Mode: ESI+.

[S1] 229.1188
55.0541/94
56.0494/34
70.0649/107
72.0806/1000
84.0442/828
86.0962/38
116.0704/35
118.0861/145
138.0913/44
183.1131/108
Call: The ion is C10H17N2O4+. Class: Carboxylic acids and derivatives. (p = 1.00). Eluted at 2.5 min.
Assigned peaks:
55.0541 C4H7+ loss of C6H10N2O4
70.0649 C4H8N+ loss of C6H9NO4
72.0806 C4H10N+ loss of C6H7NO4
84.0442 C4H6NO+ loss of C6H11NO3
118.0861 C5H12NO2+ loss of C5H5NO2
138.0913 C8H12NO+ loss of C2H5NO3
183.1131 C9H15N2O2+ loss of CH2O2

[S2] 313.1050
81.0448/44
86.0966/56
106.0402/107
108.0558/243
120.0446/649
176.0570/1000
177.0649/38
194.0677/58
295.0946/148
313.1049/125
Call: C14H12N6O3, seen as [M+H]+. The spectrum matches Pteroic acid, Nc1nc(=O)c2nc(CNc3ccc(C(=O)O)cc3)cnc2[nH]1 (MSI level 2). Stereochemistry is not determined. Eluted at 2.5 min.
Assigned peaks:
81.0448 C4H5N2+
106.0402 C5H4N3+
108.0558 C5H6N3+
120.0446 C7H6NO+ loss of C7H7N5O2
176.0570 C7H6N5O+ loss of C7H7NO2
194.0677 C7H8N5O2+ loss of C7H5NO
295.0946 C14H11N6O2+ loss of H2O
313.1049 C14H13N6O3+ precursor

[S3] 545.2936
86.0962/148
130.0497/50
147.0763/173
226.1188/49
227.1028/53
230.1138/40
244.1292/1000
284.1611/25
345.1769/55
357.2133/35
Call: Ion C23H41N6O9+, likely [M+H]+ of C23H40N6O9; structure open. (p = 0.99). Eluted at 2.5 min.
Assigned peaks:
86.0962 C5H12N+
130.0497 C5H8NO3+
147.0763 C5H11N2O3+
226.1188 C10H16N3O3+
227.1028 C10H15N2O4+
244.1292 C10H18N3O4+
345.1769 C14H25N4O6+

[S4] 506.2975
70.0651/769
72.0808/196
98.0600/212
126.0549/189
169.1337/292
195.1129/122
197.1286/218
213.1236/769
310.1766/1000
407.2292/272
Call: Ion C25H40N5O6+, likely [M+H]+ of C25H39N5O6; structure open. (p = 0.99). Eluted at 2.5 min.
Structure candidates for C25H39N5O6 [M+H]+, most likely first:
CC(C)C(N)C(=O)N1CCCC1C(=O)N1CCCC1C(=O)N1CCCC1C(=O)N1CCCC1C(=O)O (in silico) (0.20)
CC(C)C(NC(=O)C1CCCN1)C(=O)N1CCCC1C(=O)N1CCCC1C(=O)N1CCCC1C(=O)O (in silico) (0.03)
not listed (0.77)
Assigned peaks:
70.0651 C4H8N+
72.0808 C4H10N+
98.0600 C5H8NO+
126.0549 C6H8NO2+
169.1337 C9H17N2O+
195.1129 C10H15N2O2+
197.1286 C10H17N2O2+
213.1236 C10H17N2O3+
310.1766 C15H24N3O4+ loss of C10H16N2O2
407.2292 C20H31N4O5+ loss of C5H9NO

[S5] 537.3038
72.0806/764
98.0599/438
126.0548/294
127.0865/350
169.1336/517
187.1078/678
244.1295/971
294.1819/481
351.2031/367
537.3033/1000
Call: Ion C25H41N6O7+, likely [M+H]+ of C25H40N6O7; structure open. Class: Polypeptides. (p = 0.99). Eluted at 2.6 min.
Structure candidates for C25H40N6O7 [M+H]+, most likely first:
CC(NC(=O)C1CCCN1C(=O)CNC(=O)C(NC(=O)C1CCCN1C(=O)C1CCCN1)C(C)C)C(=O)O (in silico) (0.10)
not listed (0.90)
Assigned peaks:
72.0806 C4H10N+
98.0599 C5H8NO+
126.0548 C6H8NO2+
127.0865 C6H11N2O+
169.1336 C9H17N2O+
187.1078 C8H15N2O3+
244.1295 C10H18N3O4+
294.1819 C15H24N3O3+
351.2031 C17H27N4O4+ loss of C8H14N2O3
537.3033 C25H41N6O7+ precursor

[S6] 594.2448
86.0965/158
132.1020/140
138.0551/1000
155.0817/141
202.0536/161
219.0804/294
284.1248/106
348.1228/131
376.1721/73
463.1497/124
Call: Ion C23H40N5O11S+, likely [M+H]+ of C23H39N5O11S; structure open. (p = 0.95). Eluted at 2.6 min.
Assigned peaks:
86.0965 C5H12N+
132.1020 C6H14NO2+
138.0551 C7H8NO2+
155.0817 C7H11N2O2+
202.0536 C8H12NO3S+
284.1248 C12H18N3O5+
348.1228 C13H22N3O6S+
376.1721 C15H26N3O8+
463.1497 C17H27N4O9S+ loss of C6H13NO2

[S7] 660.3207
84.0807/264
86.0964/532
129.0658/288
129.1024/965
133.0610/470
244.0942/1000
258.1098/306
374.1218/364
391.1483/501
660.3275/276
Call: Ion C27H46N7O12+, likely [M+H]+ of C27H45N7O12; structure open. Class: Polypeptides. (p = 0.96). Eluted at 2.6 min.
Assigned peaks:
84.0807 C5H10N+
86.0964 C5H12N+
129.0658 C5H9N2O2+
129.1024 C6H13N2O+
133.0610 C4H9N2O3+
244.0942 C10H10N7O+
258.1098 C11H12N7O+
374.1218 C16H22O10+•
660.3275 C27H46N7O12+ precursor

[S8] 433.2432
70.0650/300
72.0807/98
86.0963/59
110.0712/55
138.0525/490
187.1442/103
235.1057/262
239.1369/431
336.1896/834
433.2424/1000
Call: Ion C20H34N4NaO5+, likely [M+Na]+ of C20H34N4O5; structure open. (p = 0.92). Eluted at 2.6 min.
Structure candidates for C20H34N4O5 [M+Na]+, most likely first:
CC(C)C(N)C(=O)NC(C(=O)N1CCCC1C(=O)N1CCCC1C(=O)O)C(C)C (0.34)
not listed (0.66)
Assigned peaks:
70.0650 C4H8N+
72.0807 C4H10N+
86.0963 C5H12N+
110.0712 C5H8N3+
138.0525 C5H9NNaO2+
187.1442 C9H19N2O2+
235.1057 C10H16N2NaO3+ loss of C10H18N2O2
239.1369 C10H20N2NaO3+ loss of C10H14N2O2
336.1896 C15H27N3NaO4+ loss of C5H7NO
433.2424 C20H34N4NaO5+ precursor

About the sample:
Sample origin: Escherichia coli
Acquired on: Orbitrap ID-X
Method: Orbitrap ID-X LC-MS/MS
Extract: XAD resin
Project: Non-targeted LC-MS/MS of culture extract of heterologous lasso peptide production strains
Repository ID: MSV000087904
